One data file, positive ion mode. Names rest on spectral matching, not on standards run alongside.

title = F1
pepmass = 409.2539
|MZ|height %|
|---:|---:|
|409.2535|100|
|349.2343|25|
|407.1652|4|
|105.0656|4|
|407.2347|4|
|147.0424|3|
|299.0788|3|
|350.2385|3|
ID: No annotation. RT = 284 s

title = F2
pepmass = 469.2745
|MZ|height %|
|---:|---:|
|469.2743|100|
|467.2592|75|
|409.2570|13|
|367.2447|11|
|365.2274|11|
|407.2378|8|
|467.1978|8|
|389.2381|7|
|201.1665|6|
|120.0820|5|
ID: Unknown. RT = 286 s

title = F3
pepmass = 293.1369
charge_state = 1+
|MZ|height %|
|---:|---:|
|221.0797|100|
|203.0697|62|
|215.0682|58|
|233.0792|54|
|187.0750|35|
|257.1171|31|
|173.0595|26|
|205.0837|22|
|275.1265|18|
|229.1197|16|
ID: The ion is C16H21O5+. Likely class: Benzopyrans. RT = 287 s.
Peaks:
173.0595 C11H9O2+
187.0750 C12H11O2+
203.0697 C12H11O3+ (loss of C4H10O2)
215.0682 C13H11O3+ (loss of C3H10O2)
221.0797 C12H13O4+ (loss of C4H8O)
233.0792 C13H13O4+ (loss of C3H8O)
257.1171 C16H17O3+ (loss of 2 H2O)
275.1265 C16H19O4+ (loss of H2O)
Chance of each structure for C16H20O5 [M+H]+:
0.15 Coriandrone B, COc1cc2c(c3c1CC(O)C(C)(C)O3)C(=O)OC(C)C2
0.07 C=C(C)C(O)Cc1c(OC)cc2c(c1O)C(=O)OC(C)C2
0.05 COc1cc2c(c(O)c1CC1OC1(C)C)C(=O)OC(C)C2 (in silico)
0.05 Coriandrone A, COc1cc2c(c3c1CC(C(C)(C)O)O3)C(=O)OC(C)C2
0.68 not listed

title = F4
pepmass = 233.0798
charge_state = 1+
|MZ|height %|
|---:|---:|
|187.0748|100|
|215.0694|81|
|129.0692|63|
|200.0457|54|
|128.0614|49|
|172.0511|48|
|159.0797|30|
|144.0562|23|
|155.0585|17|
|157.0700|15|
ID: The ion is C13H13O4+. RT = 293 s.
Peaks:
129.0692 C10H9+
159.0797 C11H11O+ (loss of C2H2O3)
187.0748 C12H11O2+ (loss of CH2O2)
215.0694 C13H11O3+ (loss of H2O)

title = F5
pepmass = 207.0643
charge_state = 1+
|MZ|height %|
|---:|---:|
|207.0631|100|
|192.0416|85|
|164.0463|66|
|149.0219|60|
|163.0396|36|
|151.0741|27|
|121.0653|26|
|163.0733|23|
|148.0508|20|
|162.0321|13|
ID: [M+H]+, C11H10O4, c1(OC)cc(OC)c2ccc(=O)oc2c1, Citropten [level 2]. Compound class: Phenylpropanoids and polyketides / Coumarins and derivatives. RT = 305 s.
Peaks:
121.0653 C8H9O+ (loss of C3H2O3)
149.0219 C8H5O3+ (loss of C3H6O)
151.0741 C9H11O2+ (loss of C2O2)
163.0396 C9H7O3+ (loss of C2H4O)
207.0631 C11H11O4+ (precursor)

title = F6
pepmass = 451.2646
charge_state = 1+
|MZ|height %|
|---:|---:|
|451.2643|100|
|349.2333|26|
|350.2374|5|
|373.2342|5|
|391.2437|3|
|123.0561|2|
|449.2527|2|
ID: C23H40NaO7+; most likely C23H40O7 as [M+Na]+. No structure assigned. RT = 311 s.
Peaks:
349.2333 C19H34NaO4+
391.2437 C21H36NaO5+ (loss of C2H4O2)
451.2643 C23H40NaO7+ (precursor)

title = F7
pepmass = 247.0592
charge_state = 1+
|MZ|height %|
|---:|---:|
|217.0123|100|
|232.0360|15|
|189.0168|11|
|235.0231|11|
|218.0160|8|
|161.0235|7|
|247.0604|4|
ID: [M+H]+ of Isopimpinellin (C13H10O5); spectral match. COc1c2ccoc2c(OC)c2oc(=O)ccc12 A positional isomer or stereoisomer could give the same spectrum. (Phenylpropanoids and polyketides / Coumarins and derivatives). RT = 315 s.
Peaks:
161.0235 C9H5O3+ (loss of C4H6O2)
247.0604 C13H11O5+ (precursor)

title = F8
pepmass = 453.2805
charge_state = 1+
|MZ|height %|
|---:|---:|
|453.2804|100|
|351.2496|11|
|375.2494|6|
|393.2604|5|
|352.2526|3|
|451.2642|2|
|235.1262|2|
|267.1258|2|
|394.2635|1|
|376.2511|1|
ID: C23H42NaO7+; most likely C23H42O7 as [M+Na]+. No structure assigned. RT = 321 s.
Peaks:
393.2604 C21H38NaO5+ (loss of C2H4O2)
453.2804 C23H42NaO7+ (precursor)

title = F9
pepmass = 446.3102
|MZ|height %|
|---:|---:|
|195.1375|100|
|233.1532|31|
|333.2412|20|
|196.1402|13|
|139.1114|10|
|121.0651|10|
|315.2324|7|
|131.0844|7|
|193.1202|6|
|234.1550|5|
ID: Unknown. RT = 338 s

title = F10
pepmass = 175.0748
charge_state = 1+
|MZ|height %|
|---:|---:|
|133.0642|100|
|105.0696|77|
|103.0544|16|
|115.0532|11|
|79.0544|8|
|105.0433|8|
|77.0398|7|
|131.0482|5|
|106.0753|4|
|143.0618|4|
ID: The ion is C11H11O2+. RT = 339 s.
Peaks:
77.0398 C6H5+ (loss of C5H6O2)
79.0544 C6H7+ (loss of C5H4O2)
103.0544 C8H7+ (loss of C3H4O2)
105.0696 C8H9+ (loss of C3H2O2)
115.0532 C9H7+ (loss of C2H4O2)
131.0482 C9H7O+ (loss of C2H4O)
133.0642 C9H9O+ (loss of C2H2O)

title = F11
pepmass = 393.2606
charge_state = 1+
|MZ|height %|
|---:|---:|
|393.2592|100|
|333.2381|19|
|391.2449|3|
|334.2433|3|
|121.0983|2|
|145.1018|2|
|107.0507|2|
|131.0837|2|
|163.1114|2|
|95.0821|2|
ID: C21H38NaO5+; most likely C21H38O5 as [M+Na]+. No structure assigned. Likely class: Fatty Acyls. RT = 341 s.
Peaks:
107.0507 C7H7O+
145.1018 C11H13+
163.1114 C11H15O+
333.2381 C19H34NaO3+ (loss of C2H4O2)
393.2592 C21H38NaO5+ (precursor)
Chance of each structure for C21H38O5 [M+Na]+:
0.09 [(2R,4R)-2-acetyloxy-1-hydroxyheptadec-16-en-4-yl] acetate, C=CCCCCCCCCCCCC(CC(CO)OC(C)=O)OC(C)=O
0.04 1,4r-diacetoxy-2r-hydroxy-n-heptadeca-16-ene, C=CCCCCCCCCCCCC(CC(O)COC(C)=O)OC(C)=O
0.03 8-acetyl-13-acetyloxyheptadecanoic acid, CCCCC(CCCCC(CCCCCCC(=O)O)C(C)=O)OC(C)=O
0.84 not listed

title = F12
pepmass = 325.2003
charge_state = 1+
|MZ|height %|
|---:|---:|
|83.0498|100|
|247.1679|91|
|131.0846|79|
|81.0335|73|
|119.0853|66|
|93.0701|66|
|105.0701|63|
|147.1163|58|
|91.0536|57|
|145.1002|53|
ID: The ion is C18H29O5+. RT = 349 s.
Peaks:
81.0335 C5H5O+
83.0498 C5H7O+
91.0536 C7H7+
93.0701 C7H9+
105.0701 C8H9+
119.0853 C9H11+
131.0846 C10H11+
145.1002 C11H13+
147.1163 C11H15+
247.1679 C16H23O2+ (loss of C2H6O3)

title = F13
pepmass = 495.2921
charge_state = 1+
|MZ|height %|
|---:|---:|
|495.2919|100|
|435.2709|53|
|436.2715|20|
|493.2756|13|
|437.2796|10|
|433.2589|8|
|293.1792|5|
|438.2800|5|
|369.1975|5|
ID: C25H44NaO8+; most likely C25H44O8 as [M+Na]+. No structure assigned. RT = 358 s.
Peaks:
435.2709 C23H40NaO6+ (loss of C2H4O2)
495.2919 C25H44NaO8+ (precursor)

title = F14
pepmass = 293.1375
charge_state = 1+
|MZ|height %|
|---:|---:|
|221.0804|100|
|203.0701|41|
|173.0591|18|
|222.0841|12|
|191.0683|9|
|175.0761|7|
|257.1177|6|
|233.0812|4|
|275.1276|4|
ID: The ion is C16H21O5+. Likely class: Benzopyrans. RT = 362 s.
Peaks:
173.0591 C11H9O2+
175.0761 C11H11O2+
191.0683 C11H11O3+
203.0701 C12H11O3+ (loss of C4H10O2)
221.0804 C12H13O4+ (loss of C4H8O)
233.0812 C13H13O4+ (loss of C3H8O)
257.1177 C16H17O3+ (loss of 2 H2O)
275.1276 C16H19O4+ (loss of H2O)
Chance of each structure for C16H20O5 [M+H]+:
0.15 Coriandrone B, COc1cc2c(c3c1CC(O)C(C)(C)O3)C(=O)OC(C)C2
0.07 C=C(C)C(O)Cc1c(OC)cc2c(c1O)C(=O)OC(C)C2
0.05 COc1cc2c(c(O)c1CC1OC1(C)C)C(=O)OC(C)C2 (in silico)
0.05 Coriandrone A, COc1cc2c(c3c1CC(C(C)(C)O)O3)C(=O)OC(C)C2
0.68 not listed

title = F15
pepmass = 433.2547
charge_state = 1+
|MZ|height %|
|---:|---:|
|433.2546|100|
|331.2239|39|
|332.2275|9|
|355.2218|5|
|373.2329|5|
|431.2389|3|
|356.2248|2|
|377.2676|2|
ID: C23H38NaO6+; most likely C23H38O6 as [M+Na]+. No structure assigned. RT = 365 s.
Peaks:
355.2218 C21H32NaO3+ (loss of C2H6O3)
373.2329 C21H34NaO4+ (loss of C2H4O2)
433.2546 C23H38NaO6+ (precursor)

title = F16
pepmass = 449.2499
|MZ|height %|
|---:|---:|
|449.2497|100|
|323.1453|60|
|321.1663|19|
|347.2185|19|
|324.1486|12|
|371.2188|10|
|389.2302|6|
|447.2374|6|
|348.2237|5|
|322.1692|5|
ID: Unknown. RT = 365 s

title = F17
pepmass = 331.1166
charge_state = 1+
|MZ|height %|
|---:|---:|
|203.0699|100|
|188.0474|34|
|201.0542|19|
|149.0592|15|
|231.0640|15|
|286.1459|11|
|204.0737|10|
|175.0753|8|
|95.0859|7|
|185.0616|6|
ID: C18H19O6+; most likely C18H18O6 as [M+H]+. No structure assigned. RT = 367 s.
Peaks:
95.0859 C7H11+
149.0592 C9H9O2+
175.0753 C11H11O2+
185.0616 C12H9O2+
201.0542 C12H9O3+
203.0699 C12H11O3+
231.0640 C13H11O4+

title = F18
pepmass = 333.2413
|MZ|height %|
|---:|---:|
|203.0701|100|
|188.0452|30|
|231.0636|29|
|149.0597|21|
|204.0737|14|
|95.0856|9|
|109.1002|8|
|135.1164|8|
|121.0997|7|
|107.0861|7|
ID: No annotation. RT = 371 s

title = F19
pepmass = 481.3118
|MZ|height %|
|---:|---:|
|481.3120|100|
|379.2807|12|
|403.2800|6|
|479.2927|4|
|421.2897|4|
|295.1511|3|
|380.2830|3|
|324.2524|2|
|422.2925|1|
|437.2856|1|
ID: Unknown. RT = 373 s

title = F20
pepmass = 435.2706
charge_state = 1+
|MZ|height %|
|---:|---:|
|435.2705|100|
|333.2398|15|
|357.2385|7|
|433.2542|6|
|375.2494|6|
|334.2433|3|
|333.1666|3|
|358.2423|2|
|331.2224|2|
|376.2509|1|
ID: C23H40NaO6+; most likely C23H40O6 as [M+Na]+. No structure assigned. RT = 376 s.
Peaks:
331.2224 C19H32NaO3+
333.1666 C17H26NaO5+
357.2385 C21H34NaO3+ (loss of C2H6O3)
375.2494 C21H36NaO4+ (loss of C2H4O2)
435.2705 C23H40NaO6+ (precursor)

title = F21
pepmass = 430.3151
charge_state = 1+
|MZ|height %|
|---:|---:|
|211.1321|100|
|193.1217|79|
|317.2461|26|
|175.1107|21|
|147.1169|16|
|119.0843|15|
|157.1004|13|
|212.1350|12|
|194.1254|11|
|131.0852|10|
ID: C23H44NO6+; most likely C23H40O6 as [M+NH4]+. No structure assigned. Another ion of the same compound would help confirm this. RT = 377 s.
Peaks:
119.0843 C9H11+
131.0852 C10H11+
147.1169 C11H15+
157.1004 C12H13+
175.1107 C12H15O+
193.1217 C12H17O2+
211.1321 C12H19O3+
317.2461 C21H33O2+

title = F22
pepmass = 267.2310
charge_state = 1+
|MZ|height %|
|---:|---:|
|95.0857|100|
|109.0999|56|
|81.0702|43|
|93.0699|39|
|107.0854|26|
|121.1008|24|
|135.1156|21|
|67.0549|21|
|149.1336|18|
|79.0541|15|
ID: The ion is C17H31O2+. RT = 378 s.
Peaks:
67.0549 C5H7+
79.0541 C6H7+
81.0702 C6H9+
93.0699 C7H9+
95.0857 C7H11+
107.0854 C8H11+
109.0999 C8H13+
121.1008 C9H13+
135.1156 C10H15+
149.1336 C11H17+

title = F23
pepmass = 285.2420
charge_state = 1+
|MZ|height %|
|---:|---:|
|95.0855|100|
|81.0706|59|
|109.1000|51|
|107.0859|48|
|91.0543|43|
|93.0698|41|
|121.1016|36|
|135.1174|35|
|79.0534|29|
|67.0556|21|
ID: The ion is C17H33O3+. RT = 379 s.
Peaks:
67.0556 C5H7+
79.0534 C6H7+
81.0706 C6H9+
91.0543 C7H7+
93.0698 C7H9+
95.0855 C7H11+
107.0859 C8H11+
109.1000 C8H13+
121.1016 C9H13+
135.1174 C10H15+

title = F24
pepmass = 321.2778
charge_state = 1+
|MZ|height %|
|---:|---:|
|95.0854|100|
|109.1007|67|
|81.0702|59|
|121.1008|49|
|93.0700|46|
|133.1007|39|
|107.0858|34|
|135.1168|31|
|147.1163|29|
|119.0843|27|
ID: The ion is C21H37O2+. RT = 385 s.
Peaks:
81.0702 C6H9+
93.0700 C7H9+
95.0854 C7H11+
107.0858 C8H11+
109.1007 C8H13+
119.0843 C9H11+
121.1008 C9H13+
133.1007 C10H13+
135.1168 C10H15+
147.1163 C11H15+

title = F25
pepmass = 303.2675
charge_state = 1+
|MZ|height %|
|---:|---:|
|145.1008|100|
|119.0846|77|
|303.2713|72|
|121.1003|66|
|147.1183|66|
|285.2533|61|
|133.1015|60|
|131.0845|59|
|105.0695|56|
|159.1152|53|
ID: The ion is C21H35O+. RT = 385 s.
Peaks:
105.0695 C8H9+
119.0846 C9H11+
121.1003 C9H13+
131.0845 C10H11+
133.1015 C10H13+
145.1008 C11H13+
147.1183 C11H15+
159.1152 C12H15+
303.2713 C21H35O+ (precursor)

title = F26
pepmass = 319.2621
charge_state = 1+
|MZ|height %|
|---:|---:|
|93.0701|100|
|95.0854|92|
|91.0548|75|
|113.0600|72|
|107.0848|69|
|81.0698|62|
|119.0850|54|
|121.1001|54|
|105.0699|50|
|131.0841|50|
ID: The ion is C21H35O2+. RT = 393 s.
Peaks:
81.0698 C6H9+
91.0548 C7H7+
93.0701 C7H9+
95.0854 C7H11+
105.0699 C8H9+
107.0848 C8H11+
113.0600 C6H9O2+
119.0850 C9H11+
121.1001 C9H13+
131.0841 C10H11+

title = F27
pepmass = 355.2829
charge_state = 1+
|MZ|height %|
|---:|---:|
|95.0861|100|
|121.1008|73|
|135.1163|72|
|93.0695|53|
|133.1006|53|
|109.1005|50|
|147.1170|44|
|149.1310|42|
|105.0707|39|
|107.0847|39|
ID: C21H39O4+; most likely C21H38O4 as [M+H]+. No structure assigned. RT = 395 s.
Peaks:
93.0695 C7H9+
95.0861 C7H11+
105.0707 C8H9+
107.0847 C8H11+
109.1005 C8H13+
121.1008 C9H13+
133.1006 C10H13+
135.1163 C10H15+
147.1170 C11H15+
149.1310 C11H17+

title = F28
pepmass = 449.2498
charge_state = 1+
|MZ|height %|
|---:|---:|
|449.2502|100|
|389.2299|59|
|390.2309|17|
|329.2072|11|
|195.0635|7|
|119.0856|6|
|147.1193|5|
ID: The ion is C23H38NaO7+. Another ion of the same compound would help confirm this. RT = 412 s.
Peaks:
119.0856 C9H11+
329.2072 C19H30NaO3+
389.2299 C21H34NaO5+ (loss of C2H4O2)
449.2502 C23H38NaO7+ (precursor)

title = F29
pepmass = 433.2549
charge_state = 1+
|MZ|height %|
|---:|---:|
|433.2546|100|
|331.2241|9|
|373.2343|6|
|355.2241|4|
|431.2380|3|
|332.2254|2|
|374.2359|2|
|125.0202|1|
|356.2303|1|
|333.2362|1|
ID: C23H38NaO6+; most likely C23H38O6 as [M+Na]+. No structure assigned. RT = 414 s.
Peaks:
125.0202 C4H6NaO3+
373.2343 C21H34NaO4+ (loss of C2H4O2)
433.2546 C23H38NaO6+ (precursor)

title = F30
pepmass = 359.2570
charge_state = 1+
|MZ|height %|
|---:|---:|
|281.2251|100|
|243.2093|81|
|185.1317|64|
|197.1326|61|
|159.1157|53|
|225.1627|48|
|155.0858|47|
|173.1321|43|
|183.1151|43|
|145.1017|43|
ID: The ion is C23H35O3+. RT = 418 s.
Peaks:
145.1017 C11H13+
155.0858 C12H11+
159.1157 C12H15+
173.1321 C13H17+
183.1151 C14H15+
185.1317 C14H17+
197.1326 C15H17+
225.1627 C17H21+
243.2093 C18H27+
281.2251 C21H29+ (loss of C2H6O3)

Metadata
Source given for the study: food metagenome
Acquired on: maXis
Sample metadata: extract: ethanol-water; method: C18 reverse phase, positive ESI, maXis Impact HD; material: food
Dataset: GFOP - Food - Plate1-26;28
